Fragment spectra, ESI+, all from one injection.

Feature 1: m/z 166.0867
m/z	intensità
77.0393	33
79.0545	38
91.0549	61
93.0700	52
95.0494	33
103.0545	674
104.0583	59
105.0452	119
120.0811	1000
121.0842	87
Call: Phenylalanine, C9H11NO2, [M+H]+, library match (level 2). SMILES NC(Cc1ccccc1)C(=O)O. (Carboxylic acids and derivatives). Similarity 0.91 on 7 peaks. tR 0.5 min.
Peak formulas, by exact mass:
- 79.0545: C6H7+ (*c1ccccc1)
- 91.0549: C7H7+ benzyl/tropylium
- 93.0700: C7H9+ (*Cc1ccccc1)
- 95.0494: C6H7O+ loss of C3H5NO
- 103.0545: C8H7+ loss of CH5NO2
- 120.0811: C8H10N+ phenylalanine immonium

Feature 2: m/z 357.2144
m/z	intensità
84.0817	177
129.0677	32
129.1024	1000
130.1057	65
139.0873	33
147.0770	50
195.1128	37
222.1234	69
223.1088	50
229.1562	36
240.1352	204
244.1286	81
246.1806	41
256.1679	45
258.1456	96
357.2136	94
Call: The ion is C16H29N4O5+. (p = 0.97). tR 0.7 min.
Chance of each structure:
- Glu-Lys-Val, CC(C)C(NC(=O)C(CCCCN)NC(=O)C(N)CCC(=O)O)C(=O)O as [M+H-H2O]+ (0.17)
- CC(C)C(NC(=O)C(CCCCN)NC(=O)C1CCC(=O)N1)C(=O)O as [M+H]+ (in silico) (0.11)
- none of these (0.72)
Peak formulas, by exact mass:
- 84.0817: C5H10N+
- 129.1024: C6H13N2O+
- 147.0770: C5H11N2O3+
- 223.1088: C11H15N2O3+
- 240.1352: C11H18N3O3+
- 258.1456: C11H20N3O4+ loss of C5H9NO
- 357.2136: C16H29N4O5+ precursor

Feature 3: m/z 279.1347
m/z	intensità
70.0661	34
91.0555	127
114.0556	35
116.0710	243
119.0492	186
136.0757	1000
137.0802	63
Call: Putatively tyrosyl-proline (C14H18N2O4, [M+H]+): C(c1ccc(O)cc1)C(N)C(=O)N1CCCC1C(=O)O Isomers are not excluded. Belongs to Organic acids and derivatives > Carboxylic acids and derivatives. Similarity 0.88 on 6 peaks. tR 0.7 min.
Peak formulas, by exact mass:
- 70.0661: C4H8N+ pyrrolinium (proline/pyrrolidine immonium)
- 91.0555: C7H7+ benzyl/tropylium
- 114.0556: C5H8NO2+ (*N1CCCC1C(=O)O)
- 116.0710: C5H10NO2+ (*N1CCCC1C(=O)O)
- 119.0492: C8H7O+
- 136.0757: C8H10NO+ tyrosine immonium

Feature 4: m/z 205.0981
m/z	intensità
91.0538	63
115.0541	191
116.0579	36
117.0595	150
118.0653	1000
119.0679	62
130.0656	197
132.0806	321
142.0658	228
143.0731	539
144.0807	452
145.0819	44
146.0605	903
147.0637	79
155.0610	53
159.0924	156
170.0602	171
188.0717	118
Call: Neutral formula C11H12N2O2 ([M+H]+); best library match Tryptophan, SMILES NC(Cc1c[nH]c2ccccc12)C(=O)O. No standard was run, so an isomer is possible. (Organoheterocyclic compounds > Indoles and derivatives). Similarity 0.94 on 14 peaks. tR 1.0 min.
Peak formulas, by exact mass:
- 91.0538: C7H7+
- 115.0541: C9H7+ loss of C2H6N2O2
- 118.0653: C8H8N+ (*c1c[nH]c2ccccc12)
- 130.0656: C9H8N+ indolylmethyl (quinolinium)
- 132.0806: C9H10N+ (*Cc1c[nH]c2ccccc12)
- 142.0658: C10H8N+ loss of CH5NO2
- 143.0731: C10H9N+•
- 144.0807: C10H10N+ loss of CH3NO2
- 146.0605: C9H8NO+ loss of C2H5NO
- 159.0924: C10H11N2+ tryptophan immonium
- 170.0602: C11H8NO+ loss of H2O + NH3
- 188.0717: C11H10NO2+ loss of NH3

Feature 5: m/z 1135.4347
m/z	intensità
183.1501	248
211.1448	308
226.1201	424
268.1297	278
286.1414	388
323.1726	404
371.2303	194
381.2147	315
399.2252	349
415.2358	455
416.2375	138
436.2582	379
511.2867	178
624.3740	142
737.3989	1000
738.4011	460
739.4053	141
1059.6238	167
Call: No annotation. tR 5.3 min.

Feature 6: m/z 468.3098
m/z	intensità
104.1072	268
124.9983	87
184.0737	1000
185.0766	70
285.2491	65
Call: LPC 14:0, C22H46NO7P, [M+H]+; lysophosphatidylcholine by its class-specific fragments. The spectrum gives chain length, not branching or attachment site. tR 5.9 min.
Peak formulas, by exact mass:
- 104.1072: C5H14NO+
- 184.0737: C5H15NO4P+

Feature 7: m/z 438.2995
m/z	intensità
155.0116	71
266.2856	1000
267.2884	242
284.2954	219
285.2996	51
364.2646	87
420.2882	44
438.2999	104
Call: [M+H]+ of LPE O-16:1, C21H44NO6P; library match, given at the level the spectrum supports. The chain is known only by its carbons and double bonds. (ether lysophosphatidylethanolamine). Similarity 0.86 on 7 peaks. tR 6.6 min.
Peak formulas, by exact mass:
- 155.0116: C3H8O5P+
- 266.2856: C18H36N+
- 284.2954: C18H38NO+
- 420.2882: C21H43NO5P+ loss of H2O
- 438.2999: C21H45NO6P+ precursor

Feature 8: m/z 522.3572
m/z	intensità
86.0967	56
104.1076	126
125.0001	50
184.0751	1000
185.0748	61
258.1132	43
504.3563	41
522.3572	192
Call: Level 3: LPC 18:1 | C26H52NO7P | [M+H]+. The chain is known only by its carbons and double bonds. tR 6.7 min.
Peak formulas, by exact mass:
- 86.0967: C5H12N+
- 104.1076: C5H14NO+
- 125.0001: C2H6O4P+
- 522.3572: C26H53NO7P+ precursor

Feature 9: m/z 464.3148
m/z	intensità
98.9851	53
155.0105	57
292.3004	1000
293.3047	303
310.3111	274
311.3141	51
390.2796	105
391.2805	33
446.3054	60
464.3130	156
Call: Likely formula C23H46NO6P ([M+H]+, ion C23H47NO6P+). Class: Glycerophospholipids. (p = 0.99). tR 6.8 min.
Chance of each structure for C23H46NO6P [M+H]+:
- CCCCCC=CCC=CCCCCCCCCNCCOP(=O)(O)OCC(O)CO (in silico) (0.14)
- none of these (0.86)
Peak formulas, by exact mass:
- 98.9851: H4O4P+
- 155.0105: C3H8O5P+
- 292.3004: C20H38N+
- 310.3111: C20H40NO+
- 390.2796: C20H41NO4P+ loss of C3H6O2
- 446.3054: C23H45NO5P+ loss of H2O
- 464.3130: C23H47NO6P+ precursor

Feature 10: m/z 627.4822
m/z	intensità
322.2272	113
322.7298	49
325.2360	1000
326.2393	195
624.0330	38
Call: The ion is C34H68NaO8+. Class: Glycerolipids. (p = 0.99). tR 7.2 min.
Peak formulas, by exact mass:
- 325.2360: C17H34NaO4+

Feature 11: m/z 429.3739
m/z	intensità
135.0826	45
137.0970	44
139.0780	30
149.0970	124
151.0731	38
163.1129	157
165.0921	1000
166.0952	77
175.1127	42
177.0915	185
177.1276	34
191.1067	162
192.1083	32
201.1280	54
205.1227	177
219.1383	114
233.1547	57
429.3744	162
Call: The ion is C29H49O2+. Class: Prenol lipids. (p = 0.96). tR 10.2 min.
Peak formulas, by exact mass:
- 137.0970: C9H13O+
- 149.0970: C10H13O+
- 163.1129: C11H15O+
- 165.0921: C10H13O2+
- 175.1127: C12H15O+
- 177.0915: C11H13O2+
- 191.1067: C12H15O2+
- 201.1280: C14H17O+
- 205.1227: C13H17O2+
- 219.1383: C14H19O2+
- 233.1547: C15H21O2+
- 429.3744: C29H49O2+ precursor

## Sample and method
Sample origin: Homo sapiens
Acquired on: maXis
Study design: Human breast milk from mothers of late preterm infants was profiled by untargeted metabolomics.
Preparation in this study: Milk extracted with ethanol; C18 reversed-phase UPLC on a Bruker maXis Impact, positive mode LC-MS/MS.
Extract: ethanol
Material: breast milk
Method: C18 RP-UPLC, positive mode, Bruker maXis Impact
Clinical group: healthy
